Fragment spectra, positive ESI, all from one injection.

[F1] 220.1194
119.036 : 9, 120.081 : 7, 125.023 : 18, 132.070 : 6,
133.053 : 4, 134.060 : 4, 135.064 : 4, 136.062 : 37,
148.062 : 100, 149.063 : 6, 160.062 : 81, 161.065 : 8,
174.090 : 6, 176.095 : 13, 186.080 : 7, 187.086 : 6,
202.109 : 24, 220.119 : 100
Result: Composition C10H14N5O+; not identified further. Estimated probability 1.00. RT = 20 s.
Peak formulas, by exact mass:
119.036 C5H3N4+ (C5H11NO lost)
120.081 C8H10N+ (C2H4N4O lost)
136.062 C5H6N5+ (C5H8O lost)
148.062 C6H6N5+ (C4H8O lost)
160.062 C7H6N5+ (C3H8O lost)
202.109 C10H12N5+ (H2O lost)
220.119 precursor

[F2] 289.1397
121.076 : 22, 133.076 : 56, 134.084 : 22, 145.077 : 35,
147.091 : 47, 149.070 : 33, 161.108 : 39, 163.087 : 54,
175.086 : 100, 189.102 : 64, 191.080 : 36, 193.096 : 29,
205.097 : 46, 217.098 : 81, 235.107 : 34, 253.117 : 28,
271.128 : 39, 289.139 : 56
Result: Likely formula C12H20N2O6 ([M+H]+, ion C12H21N2O6+). Class: Diazines. Estimated probability 0.99. RT = 21 s.
Structure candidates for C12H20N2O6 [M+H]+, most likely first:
4-[6-(2,3,4-trihydroxybutyl)pyrazin-2-yl]butane-1,2,3-triol, OCC(O)C(O)Cc1cncc(CC(O)C(O)CO)n1, p=0.09
4-[5-(2,3,4-trihydroxybutyl)pyrazin-2-yl]butane-1,2,3-triol, OCC(O)C(O)Cc1cnc(CC(O)C(O)CO)cn1 (in silico), p=0.06
none of these, p=0.85
Peak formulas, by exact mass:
121.076 C7H9N2+ (C5H12O6 lost)
133.076 C8H9N2+ (C4H12O6 lost)
134.084 C8H10N2+•
145.077 C9H9N2+ (C3H12O6 lost)
147.091 C9H11N2+ (C3H10O6 lost)
161.108 C10H13N2+ (C2H8O6 lost)
163.087 C9H11N2O+ (C3H10O5 lost)
175.086 C10H11N2O+ (C2H10O5 lost)
189.102 C11H13N2O+ (CH8O5 lost)
205.097 C11H13N2O2+ (CH8O4 lost)
217.098 C12H13N2O2+ (H8O4 lost)
235.107 C12H15N2O3+ (3 H2O lost)
289.139 precursor

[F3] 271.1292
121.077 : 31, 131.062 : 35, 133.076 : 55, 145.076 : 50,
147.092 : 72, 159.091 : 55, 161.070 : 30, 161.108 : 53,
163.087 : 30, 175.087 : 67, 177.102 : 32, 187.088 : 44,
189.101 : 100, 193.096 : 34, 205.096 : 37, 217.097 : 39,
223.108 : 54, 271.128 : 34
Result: Likely formula C12H18N2O5 ([M+H]+, ion C12H19N2O5+). Estimated probability 0.92. RT = 25 s.
Structure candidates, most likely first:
OCC(O)C=Cc1cnc(CC(O)C(O)CO)cn1 as [M+H]+, p=0.43
4-[6-(2,3,4-trihydroxybutyl)pyrazin-2-yl]butane-1,2,3-triol, OCC(O)C(O)Cc1cncc(CC(O)C(O)CO)n1 as [M+H-H2O]+, p=0.06
none of these, p=0.51
Peak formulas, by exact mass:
131.062 C8H7N2+ (C4H12O5 lost)
133.076 C8H9N2+ (C4H10O5 lost)
145.076 C9H9N2+ (C3H10O5 lost)
147.092 C9H11N2+ (C3H8O5 lost)
159.091 C10H11N2+ (C2H8O5 lost)
161.108 C10H13N2+ (C2H6O5 lost)
163.087 C9H11N2O+ (C3H8O4 lost)
175.087 C10H11N2O+ (C2H8O4 lost)
177.102 C10H13N2O+ (C2H6O4 lost)
187.088 C11H11N2O+ (CH8O4 lost)
217.097 C12H13N2O2+ (3 H2O lost)
223.108 C11H15N2O3+ (CH4O2 lost)
271.128 precursor

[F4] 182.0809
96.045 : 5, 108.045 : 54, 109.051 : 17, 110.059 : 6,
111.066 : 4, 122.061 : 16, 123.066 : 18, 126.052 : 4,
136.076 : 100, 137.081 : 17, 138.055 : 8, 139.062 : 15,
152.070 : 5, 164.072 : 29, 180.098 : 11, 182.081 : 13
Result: Likely formula C9H11NO3 ([M+H]+, ion C9H12NO3+). Estimated probability 0.94. RT = 26 s.
Peak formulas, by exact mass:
96.045 C5H6NO+ (C4H6O2 lost)
108.045 C6H6NO+ (C3H6O2 lost)
122.061 C7H8NO+ (C2H4O2 lost)
136.076 C8H10NO+ (CH2O2 lost)
138.055 C7H8NO2+ (C2H4O lost)
164.072 C9H10NO2+ (H2O lost)
182.081 precursor

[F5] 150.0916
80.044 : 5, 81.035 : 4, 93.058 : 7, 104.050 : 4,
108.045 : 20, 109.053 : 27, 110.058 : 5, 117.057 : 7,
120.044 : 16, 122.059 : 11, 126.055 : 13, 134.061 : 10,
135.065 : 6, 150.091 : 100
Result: Composition C9H12NO+; not identified further. Estimated probability 0.99. RT = 27 s.
Peak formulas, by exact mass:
81.035 C5H5O+ (C4H7N lost)
93.058 C6H7N+•
104.050 C7H6N+ (C2H6O lost)
108.045 C6H6NO+ (C3H6 lost)
109.053 C6H7NO+•
120.044 C7H6NO+ (C2H6 lost)
134.061 C8H8NO+ (CH4 lost)
150.091 precursor

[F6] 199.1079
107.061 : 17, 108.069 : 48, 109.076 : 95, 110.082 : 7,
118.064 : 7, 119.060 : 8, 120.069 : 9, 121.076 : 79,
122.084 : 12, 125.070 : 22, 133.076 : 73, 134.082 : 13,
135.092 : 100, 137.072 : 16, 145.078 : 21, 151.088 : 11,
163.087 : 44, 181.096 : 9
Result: Likely formula C9H14N2O3 ([M+H]+, ion C9H15N2O3+). Estimated probability 1.00. RT = 30 s.
Structure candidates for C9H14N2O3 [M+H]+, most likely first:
2-Methyl-3-(2',3',4'-trihydroxybutyl)pyrazine, Cc1nccnc1CC(O)C(O)CO, p=0.36
4-(6-methylpyrazin-2-yl)butane-1,2,3-triol, Cc1cncc(CC(O)C(O)CO)n1, p=0.17
none of these, p=0.47
Peak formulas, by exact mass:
107.061 C6H7N2+ (C3H8O3 lost)
108.069 C6H8N2+•
109.076 C6H9N2+ (C3H6O3 lost)
121.076 C7H9N2+ (C2H6O3 lost)
122.084 C7H10N2+•
133.076 C8H9N2+ (CH6O3 lost)
135.092 C8H11N2+ (CH2O2 + H2O lost)
137.072 C7H9N2O+ (C2H6O2 lost)
151.088 C8H11N2O+ (CH4O2 lost)
163.087 C9H11N2O+ (2 H2O lost)

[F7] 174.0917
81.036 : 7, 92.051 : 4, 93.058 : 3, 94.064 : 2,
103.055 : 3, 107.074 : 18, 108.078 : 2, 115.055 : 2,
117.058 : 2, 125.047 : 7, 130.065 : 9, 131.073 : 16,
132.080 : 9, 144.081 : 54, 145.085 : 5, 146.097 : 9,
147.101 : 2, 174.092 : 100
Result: Composition C11H12NO+; not identified further. Estimated probability 0.99. RT = 39 s.
Structure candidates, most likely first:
C[n+]1cccc(Cc2ccco2)c1 as [M]+ (in silico), p=0.06
5-(furan-2-ylmethyl)-2-methylpyridine, Cc1ccc(Cc2ccco2)cn1 as [M+H]+, p=0.04
none of these, p=0.90
Peak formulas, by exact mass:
92.051 C6H6N+ (C5H6O lost)
103.055 C8H7+ (C3H5NO lost)
107.074 C7H9N+•
130.065 C9H8N+ (C2H4O lost)
131.073 C9H9N+•
144.081 C10H10N+ (CH2O lost)
146.097 C10H12N+ (CO lost)
174.092 precursor

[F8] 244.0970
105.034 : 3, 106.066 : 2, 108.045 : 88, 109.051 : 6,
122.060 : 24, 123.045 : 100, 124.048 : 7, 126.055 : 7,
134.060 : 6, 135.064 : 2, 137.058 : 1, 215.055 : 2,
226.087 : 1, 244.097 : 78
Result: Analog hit: Equol | Oc1ccc(C2COc3cc(O)ccc3C2)cc1 | [M+H]+ | delta +0.9952 | +N -CH. Formula C14H13NO3, [M+H]+. The scaffold is a hypothesis. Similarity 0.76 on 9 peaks. RT = 41 s.
Peak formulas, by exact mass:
106.066 C7H8N+ (C7H6O3 lost)
108.045 C6H6NO+ (C8H8O2 lost)
122.060 C7H8NO+ (C7H6O2 lost)
123.045 C7H7O2+ (C7H7NO lost)
134.060 C8H8NO+ (C6H6O2 lost)
244.097 precursor

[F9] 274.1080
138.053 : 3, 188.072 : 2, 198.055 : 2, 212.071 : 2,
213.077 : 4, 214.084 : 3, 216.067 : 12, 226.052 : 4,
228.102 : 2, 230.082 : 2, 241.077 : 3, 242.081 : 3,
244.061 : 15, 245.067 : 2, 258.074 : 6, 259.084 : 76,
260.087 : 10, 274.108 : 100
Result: Likely formula C15H15NO4 ([M+H]+, ion C15H16NO4+). Estimated probability 0.99. RT = 42 s.
Peak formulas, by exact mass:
244.061 C13H10NO4+ (C2H6 lost)
259.084 C14H13NO4+•
274.108 precursor

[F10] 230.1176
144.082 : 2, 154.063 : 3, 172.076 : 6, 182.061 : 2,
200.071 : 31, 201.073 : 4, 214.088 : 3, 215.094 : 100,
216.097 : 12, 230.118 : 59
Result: Likely formula C14H15NO2 ([M+H]+, ion C14H16NO2+). Estimated probability 0.98. RT = 43 s.
Peak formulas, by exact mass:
172.076 C11H10NO+ (C3H6O lost)
200.071 C12H10NO2+ (C2H6 lost)
215.094 C13H13NO2+•
230.118 precursor

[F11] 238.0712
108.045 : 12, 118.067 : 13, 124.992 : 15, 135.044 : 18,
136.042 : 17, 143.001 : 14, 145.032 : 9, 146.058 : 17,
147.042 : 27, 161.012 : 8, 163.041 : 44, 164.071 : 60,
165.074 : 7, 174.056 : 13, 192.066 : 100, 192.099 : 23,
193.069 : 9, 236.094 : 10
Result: Composition C11H12NO5+; not identified further. Another ion of the same compound would help confirm this. Estimated probability 0.93. RT = 44 s.
Peak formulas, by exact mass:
108.045 C6H6NO+ (C5H6O4 lost)
135.044 C8H7O2+ (C3H5NO3 lost)
164.071 C9H10NO2+ (C2H2O3 lost)
174.056 C10H8NO2+ (CH2O2 + H2O lost)
192.066 C10H10NO3+ (CH2O2 lost)

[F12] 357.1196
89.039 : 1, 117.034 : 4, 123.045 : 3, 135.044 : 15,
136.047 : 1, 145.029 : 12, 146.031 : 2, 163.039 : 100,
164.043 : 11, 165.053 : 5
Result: Likely formula C16H20O9 ([M+H]+, ion C16H21O9+). Estimated probability 0.99. RT = 53 s.
Peak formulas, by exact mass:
135.044 C8H7O2+
145.029 C9H5O2+
163.039 C9H7O3+ (C7H14O6 lost)

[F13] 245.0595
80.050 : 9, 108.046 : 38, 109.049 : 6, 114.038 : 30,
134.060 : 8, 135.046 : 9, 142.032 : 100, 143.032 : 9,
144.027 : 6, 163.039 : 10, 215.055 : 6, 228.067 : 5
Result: Likely formula C9H12N2O4S ([M+H]+, ion C9H13N2O4S+). Estimated probability 0.97. RT = 58 s.
Structure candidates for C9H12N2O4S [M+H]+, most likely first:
O=C(O)CNC(=O)C1CSC2CCC(=O)N21 (in silico), p=0.10
O=C(O)CNC(=O)C12CCC(=O)N1CCS2 (in silico), p=0.05
none of these, p=0.85
Peak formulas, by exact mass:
80.050 C5H6N+ (C4H7NO4S lost)
108.046 C6H6NO+ (C3H7NO3S lost)
114.038 C5H8NS+ (C4H5NO4 lost)
134.060 C8H8NO+ (CH5NO3S lost)
142.032 C6H8NOS+ (C3H5NO3 lost)
163.039 C9H7O3+ (H6N2OS lost)

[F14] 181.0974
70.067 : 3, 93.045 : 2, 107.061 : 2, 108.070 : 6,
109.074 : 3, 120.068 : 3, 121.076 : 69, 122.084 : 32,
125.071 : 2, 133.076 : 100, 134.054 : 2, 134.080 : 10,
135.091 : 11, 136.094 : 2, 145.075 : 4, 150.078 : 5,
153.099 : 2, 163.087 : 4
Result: Composition C9H13N2O2+; not identified further. Estimated probability 1.00. RT = 64 s.
Peak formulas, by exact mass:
121.076 C7H9N2+ (C2H4O2 lost)
122.084 C7H10N2+•
133.076 C8H9N2+ (CH4O2 lost)
135.091 C8H11N2+ (CH2O2 lost)

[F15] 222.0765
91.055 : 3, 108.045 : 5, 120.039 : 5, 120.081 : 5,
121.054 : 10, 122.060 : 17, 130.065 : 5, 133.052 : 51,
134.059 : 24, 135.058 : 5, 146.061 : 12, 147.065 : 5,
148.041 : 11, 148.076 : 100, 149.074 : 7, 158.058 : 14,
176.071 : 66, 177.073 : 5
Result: Likely formula C11H11NO4 ([M+H]+, ion C11H12NO4+). Estimated probability 0.98. RT = 120 s.
Structure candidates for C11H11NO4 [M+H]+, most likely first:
1-(4-hydroxyphenyl)-5-oxopyrrolidine-2-carboxylic acid, O=C(O)C1CCC(=O)N1c1ccc(O)cc1, p=0.31
O=C(O)C1CCc2ccc(O)cc2NC1=O, p=0.07
O=C1CCC(C(=O)O)c2cc(O)ccc2N1, p=0.04
O=C1CCC(C(=O)O)Nc2ccc(O)cc21 (in silico), p=0.03
none of these, p=0.55
Peak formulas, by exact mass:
108.045 C6H6NO+ (C5H6O3 lost)
120.081 C8H10N+ (C3H2O4 lost)
122.060 C7H8NO+ (C4H4O3 lost)
130.065 C9H8N+ (C2H4O4 lost)
133.052 C8H7NO+•
146.061 C9H8NO+ (C2H4O3 lost)
148.076 C9H10NO+ (C2H2O3 lost)
176.071 C10H10NO2+ (CH2O2 lost)

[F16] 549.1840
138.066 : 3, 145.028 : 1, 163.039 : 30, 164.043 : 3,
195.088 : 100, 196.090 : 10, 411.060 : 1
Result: Best formula C23H23F3N8O5 as [M+H]+; not identified further. RT = 129 s.
Peak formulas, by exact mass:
163.039 C9H7O3+
195.088 C8H11N4O2+

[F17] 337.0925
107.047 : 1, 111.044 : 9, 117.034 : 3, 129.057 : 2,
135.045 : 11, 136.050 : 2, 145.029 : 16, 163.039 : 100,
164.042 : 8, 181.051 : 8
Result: Likely formula C16H16O8 ([M+H]+, ion C16H17O8+). Estimated probability 0.81. RT = 162 s.
Structure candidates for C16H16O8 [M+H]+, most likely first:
Dactylifric acid, O=C(C=Cc1ccc(O)c(O)c1)OC1C=C(C(=O)O)CC(O)C1O, p=0.14
3-Caffeoylquinic acid lactone, O=C(C=Cc1ccc(O)c(O)c1)OC1CC2(O)CC(OC2=O)C1O, p=0.09
4-o-caffeoylshikimic acid, O=C(C=Cc1ccc(O)c(O)c1)OC1C(O)C=C(C(=O)O)CC1O, p=0.07
O=C(C=Cc1ccc(O)c(O)c1)OC12CC(O)C(O)C(C1)OC2=O, p=0.05
none of these, p=0.65
Peak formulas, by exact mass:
111.044 C6H7O2+
135.045 C8H7O2+
145.029 C9H5O2+ (C7H12O6 lost)
163.039 C9H7O3+ (C7H10O5 lost)
181.051 C9H9O4+ (C7H8O4 lost)

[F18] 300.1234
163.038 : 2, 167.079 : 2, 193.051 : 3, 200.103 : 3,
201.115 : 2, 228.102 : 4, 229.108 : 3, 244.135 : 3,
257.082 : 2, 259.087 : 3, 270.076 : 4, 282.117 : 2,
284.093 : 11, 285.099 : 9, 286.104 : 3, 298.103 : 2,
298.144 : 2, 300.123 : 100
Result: Likely formula C17H17NO4 ([M+H]+, ion C17H18NO4+). Estimated probability 0.94. RT = 181 s.
Structure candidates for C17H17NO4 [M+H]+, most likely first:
Cc1c(-c2cc3cc(N(C)C)ccc3o2)oc(=O)c(C)c1O, p=0.29
Cereolactam, Cc1cc(O)c2c3c(c(O)c4c(c13)OC(C)C4(C)C)NC2=O, p=0.07
CCNc1ccc2oc(-c3oc(=O)c(C)c(O)c3C)cc2c1, p=0.03
none of these, p=0.61
Peak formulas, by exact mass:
163.038 C9H7O3+ (C8H11NO lost)
193.051 C10H9O4+ (C7H9N lost)
201.115 C13H15NO+•
228.102 C14H14NO2+ (C3H4O2 lost)
244.135 C15H18NO2+ (C2O2 lost)
257.082 C15H13O4+ (C2H5N lost)
270.076 C15H12NO4+ (C2H6 lost)
284.093 C16H14NO4+ (CH4 lost)
285.099 C16H15NO4+•
300.123 precursor

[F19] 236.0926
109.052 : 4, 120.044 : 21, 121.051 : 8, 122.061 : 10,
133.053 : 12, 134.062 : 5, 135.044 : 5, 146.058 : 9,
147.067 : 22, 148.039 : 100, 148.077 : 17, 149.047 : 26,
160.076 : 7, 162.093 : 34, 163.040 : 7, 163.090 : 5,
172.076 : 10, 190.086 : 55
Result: Likely formula C12H13NO4 ([M+H]+, ion C12H14NO4+). Estimated probability 0.98. RT = 199 s.
Peak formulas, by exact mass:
120.044 C7H6NO+ (C5H8O3 lost)
122.061 C7H8NO+ (C5H6O3 lost)
133.053 C8H7NO+•
135.044 C8H7O2+ (C4H7NO2 lost)
147.067 C9H9NO+•
148.039 C8H6NO2+ (C4H8O2 lost)
148.077 C9H10NO+ (C3H4O3 lost)
149.047 C8H7NO2+•
160.076 C10H10NO+ (C2H4O3 lost)
162.093 C10H12NO+ (C2H2O3 lost)
163.040 C9H7O3+ (C3H7NO lost)
172.076 C11H10NO+ (CH2O2 + H2O lost)

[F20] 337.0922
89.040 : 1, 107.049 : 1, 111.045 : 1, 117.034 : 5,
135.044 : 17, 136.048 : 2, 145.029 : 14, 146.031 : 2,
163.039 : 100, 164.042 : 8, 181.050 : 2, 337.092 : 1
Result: Likely formula C16H16O8 ([M+H]+, ion C16H17O8+). Estimated probability 0.81. RT = 202 s.
Structure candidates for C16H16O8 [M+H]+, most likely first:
Dactylifric acid, O=C(C=Cc1ccc(O)c(O)c1)OC1C=C(C(=O)O)CC(O)C1O, p=0.14
3-Caffeoylquinic acid lactone, O=C(C=Cc1ccc(O)c(O)c1)OC1CC2(O)CC(OC2=O)C1O, p=0.09
4-o-caffeoylshikimic acid, O=C(C=Cc1ccc(O)c(O)c1)OC1C(O)C=C(C(=O)O)CC1O, p=0.07
O=C(C=Cc1ccc(O)c(O)c1)OC12CC(O)C(O)C(C1)OC2=O, p=0.05
none of these, p=0.65
Peak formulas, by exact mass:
117.034 C8H5O+
135.044 C8H7O2+
145.029 C9H5O2+ (C7H12O6 lost)
163.039 C9H7O3+ (C7H10O5 lost)
337.092 precursor

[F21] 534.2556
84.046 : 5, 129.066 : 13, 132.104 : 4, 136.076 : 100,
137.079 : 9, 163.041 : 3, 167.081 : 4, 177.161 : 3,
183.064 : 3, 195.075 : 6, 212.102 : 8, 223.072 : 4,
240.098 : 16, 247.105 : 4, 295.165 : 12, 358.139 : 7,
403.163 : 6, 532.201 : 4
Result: Likely formula C25H35N5O8 ([M+H]+, ion C25H36N5O8+). Estimated probability 0.93. RT = 220 s.
Structure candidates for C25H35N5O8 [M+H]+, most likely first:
CC(C)CC(NC(=O)C(Cc1ccc(O)cc1)NC(=O)C(CCC(N)=O)NC(=O)C1CCC(=O)N1)C(=O)O (in silico), p=0.08
CCC(C)C(NC(=O)C(Cc1ccc(O)cc1)NC(=O)C(CCC(N)=O)NC(=O)C1CCC(=O)N1)C(=O)O (in silico), p=0.04
none of these, p=0.88
Peak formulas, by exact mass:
129.066 C5H9N2O2+
136.076 C8H10NO+
167.081 C8H11N2O2+
240.098 C10H14N3O4+
295.165 C13H21N5O3+•
358.139 C18H20N3O5+ (C7H16N2O3 lost)
403.163 C19H23N4O6+ (C6H13NO2 lost)

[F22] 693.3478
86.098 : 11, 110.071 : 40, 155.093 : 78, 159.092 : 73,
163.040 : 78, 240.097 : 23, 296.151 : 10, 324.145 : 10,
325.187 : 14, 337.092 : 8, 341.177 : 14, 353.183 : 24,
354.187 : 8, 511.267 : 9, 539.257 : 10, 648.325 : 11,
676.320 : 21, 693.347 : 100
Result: Likely formula C33H44N10O7 ([M+H]+, ion C33H45N10O7+). Class: Polypeptides. Estimated probability 0.96. RT = 221 s.
Peak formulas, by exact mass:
86.098 C5H12N+
110.071 C5H8N3+
155.093 C6H11N4O+
159.092 C10H11N2+
163.040 C9H7O3+
240.097 C8H12N6O3+•
324.145 C16H22NO6+
337.092 C13H9N10O2+
648.325 C32H42N9O6+ (CH3NO lost)
676.320 C33H42N9O7+ (NH3 lost)
693.347 precursor

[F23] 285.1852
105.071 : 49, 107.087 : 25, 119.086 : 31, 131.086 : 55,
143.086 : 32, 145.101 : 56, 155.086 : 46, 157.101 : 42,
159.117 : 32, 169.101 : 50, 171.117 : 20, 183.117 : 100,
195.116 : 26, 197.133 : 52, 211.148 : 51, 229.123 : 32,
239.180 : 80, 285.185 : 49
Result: Composition C19H25O2+; not identified further. Estimated probability 0.99. RT = 225 s.
Peak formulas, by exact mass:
105.071 C8H9+ (C11H16O2 lost)
107.087 C8H11+ (C11H14O2 lost)
119.086 C9H11+ (C10H14O2 lost)
131.086 C10H11+ (C9H14O2 lost)
143.086 C11H11+ (C8H14O2 lost)
145.101 C11H13+ (C8H12O2 lost)
155.086 C12H11+ (C7H14O2 lost)
157.101 C12H13+ (C7H12O2 lost)
159.117 C12H15+ (C7H10O2 lost)
169.101 C13H13+ (C6H12O2 lost)
171.117 C13H15+ (C6H10O2 lost)
183.117 C14H15+ (C5H10O2 lost)
195.116 C15H15+ (C4H10O2 lost)
197.133 C15H17+ (C4H8O2 lost)
211.148 C16H19+ (C3H6O2 lost)
229.123 C15H17O2+ (C4H8 lost)
239.180 C18H23+ (CH2O2 lost)
285.185 precursor

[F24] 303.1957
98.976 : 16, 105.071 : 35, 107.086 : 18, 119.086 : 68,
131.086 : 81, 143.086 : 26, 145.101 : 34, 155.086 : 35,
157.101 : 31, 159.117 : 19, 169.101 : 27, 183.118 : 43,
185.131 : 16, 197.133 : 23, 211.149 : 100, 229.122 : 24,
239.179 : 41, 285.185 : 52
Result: Composition C19H27O3+; not identified further. Estimated probability 1.00. RT = 225 s.
Peak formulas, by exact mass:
105.071 C8H9+ (C11H18O3 lost)
107.086 C8H11+ (C11H16O3 lost)
119.086 C9H11+ (C10H16O3 lost)
131.086 C10H11+ (C9H16O3 lost)
143.086 C11H11+ (C8H16O3 lost)
145.101 C11H13+ (C8H14O3 lost)
155.086 C12H11+ (C7H16O3 lost)
157.101 C12H13+ (C7H14O3 lost)
159.117 C12H15+ (C7H12O3 lost)
169.101 C13H13+ (C6H14O3 lost)
183.118 C14H15+ (C5H12O3 lost)
197.133 C15H17+ (C4H10O3 lost)
211.149 C16H19+ (C3H8O3 lost)
229.122 C15H17O2+ (C4H10O lost)
239.179 C18H23+ (CH2O2 + H2O lost)
285.185 C19H25O2+ (H2O lost)

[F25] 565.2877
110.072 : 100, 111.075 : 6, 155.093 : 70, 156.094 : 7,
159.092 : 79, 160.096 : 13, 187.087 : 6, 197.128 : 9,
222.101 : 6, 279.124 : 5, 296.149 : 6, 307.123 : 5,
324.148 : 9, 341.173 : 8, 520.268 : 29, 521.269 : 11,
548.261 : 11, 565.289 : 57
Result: Likely formula C28H36N8O5 ([M+H]+, ion C28H37N8O5+). Class: Polypeptides. Estimated probability 1.00. RT = 228 s.
Structure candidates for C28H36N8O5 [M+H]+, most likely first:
CC(C)CC(NC(=O)C1CCC(=O)N1)C(=O)NC(Cc1c[nH]c2ccccc12)C(=O)NC(Cc1cnc[nH]1)C(N)=O (in silico), p=0.12
CCC(C)C(NC(=O)C1CCC(=O)N1)C(=O)NC(Cc1c[nH]c2ccccc12)C(=O)NC(Cc1cnc[nH]1)C(N)=O (in silico), p=0.06
none of these, p=0.82
Peak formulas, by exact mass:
110.072 C5H8N3+
155.093 C6H11N4O+
159.092 C10H11N2+
187.087 C11H11N2O+
296.149 C15H22NO5+
307.123 C22H15N2+
341.173 C17H21N6O2+
520.268 C27H34N7O4+ (CH3NO lost)
548.261 C28H34N7O5+ (NH3 lost)
565.289 precursor

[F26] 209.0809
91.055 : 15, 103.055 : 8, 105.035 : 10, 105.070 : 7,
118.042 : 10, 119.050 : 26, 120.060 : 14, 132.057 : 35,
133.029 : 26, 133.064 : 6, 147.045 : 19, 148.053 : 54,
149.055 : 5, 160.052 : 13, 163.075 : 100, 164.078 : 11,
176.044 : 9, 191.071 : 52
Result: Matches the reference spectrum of 3,4-Dimethoxycinnamic acid. Formula C11H12O4, ion [M+H]+, structure COc1ccc(C=CC(=O)O)cc1OC. RT = 256 s.
Peak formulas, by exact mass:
91.055 C7H7+ benzyl/tropylium
103.055 C8H7+ (C3H6O4 lost)
105.035 C7H5O+ (C4H8O3 lost)
119.050 C8H7O+ (C3H6O3 lost)
132.057 C9H8O+•
133.029 C8H5O2+ (C3H8O2 lost)
147.045 C9H7O2+ coumaroyl acylium
148.053 C9H8O2+•
160.052 C10H8O2+•
163.075 C10H11O2+ (CH2O2 lost)
191.071 C11H11O3+ (H2O lost)

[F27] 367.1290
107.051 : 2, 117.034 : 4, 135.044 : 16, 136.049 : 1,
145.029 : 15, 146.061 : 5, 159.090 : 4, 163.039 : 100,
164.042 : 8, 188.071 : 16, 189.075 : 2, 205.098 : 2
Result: Neutral formula C20H18N2O5 ([M+H]+); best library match N-Caffeoyltryptophan, SMILES C(=O)(O)C(Cc1c[nH]c2ccccc12)NC(=O)C=Cc1ccc(O)c(O)c1. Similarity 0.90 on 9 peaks. RT = 267 s.
Peak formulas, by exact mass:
117.034 C8H5O+
135.044 C8H7O2+ from *C=Cc1ccc(O)c(O)c1
145.029 C9H5O2+
163.039 C9H7O3+ caffeoyl acylium
188.071 C11H10NO2+ from *C(Cc1c[nH]c2ccccc12)C(=O)O
205.098 C11H13N2O2+ from *NC(Cc1c[nH]c2ccccc12)C(=O)O

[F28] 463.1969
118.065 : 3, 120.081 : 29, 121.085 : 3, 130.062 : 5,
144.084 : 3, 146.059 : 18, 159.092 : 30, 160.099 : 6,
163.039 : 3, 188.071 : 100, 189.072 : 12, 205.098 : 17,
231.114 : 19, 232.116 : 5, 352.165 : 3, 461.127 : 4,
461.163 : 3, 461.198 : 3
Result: Likely formula C25H26N4O5 ([M+H]+, ion C25H27N4O5+). Class: Carboxylic acids and derivatives. Estimated probability 0.90. RT = 273 s.
Structure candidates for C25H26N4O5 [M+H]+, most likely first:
O=C1CCC(C(=O)NC(Cc2ccccc2)C(=O)NC(Cc2c[nH]c3ccccc23)C(=O)O)N1 (in silico), p=0.18
O=C(CCC1NC(=O)C(Cc2ccccc2)NC1=O)NC(Cc1c[nH]c2ccccc12)C(=O)O, p=0.10
none of these, p=0.72
Peak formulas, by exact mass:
120.081 C8H10N+
130.062 C4H8N3O2+
146.059 C7H6N4+•
159.092 C10H11N2+
188.071 C11H10NO2+
205.098 C11H13N2O2+
231.114 C13H15N2O2+

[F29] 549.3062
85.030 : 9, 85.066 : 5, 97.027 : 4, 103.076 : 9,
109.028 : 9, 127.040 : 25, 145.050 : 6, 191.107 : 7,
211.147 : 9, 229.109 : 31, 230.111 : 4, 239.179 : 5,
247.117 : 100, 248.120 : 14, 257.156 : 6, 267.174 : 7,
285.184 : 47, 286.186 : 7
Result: Composition C30H45O9+; not identified further. Class: Prenol lipids. Estimated probability 0.98. RT = 302 s.
Structure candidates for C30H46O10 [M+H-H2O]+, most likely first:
C=C1C2CCC3C4(C)CC(OC5OC(CO)C(O)C(O)C5OC(=O)CC(C)C)CC(C(=O)O)C4CCC3(C2)C1O, p=0.08
C=C1C2CCC3C4(C)CC(OC5OC(COC(=O)CC(C)C)C(O)C(O)C5O)CC(C(=O)O)C4CCC3(C2)C1O, p=0.06
none of these, p=0.86
Peak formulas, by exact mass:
85.030 C4H5O2+
85.066 C5H9O+
103.076 C5H11O2+
109.028 C6H5O2+
127.040 C6H7O3+
145.050 C6H9O4+
191.107 C12H15O2+
239.179 C18H23+
247.117 C11H19O6+
267.174 C19H23O+

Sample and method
Source given for the study: food metagenome
Instrument: maXis
This injection: food category: beverage_nonalcoholic; material: beverage; extract: ethanol-water (9:1); method: C18 reverse phase UHPLC, ESI positive, Bruker maXis impact HD; setting: liquid
Project: GFOP - Food - Beverage - Data set 1
Keywords: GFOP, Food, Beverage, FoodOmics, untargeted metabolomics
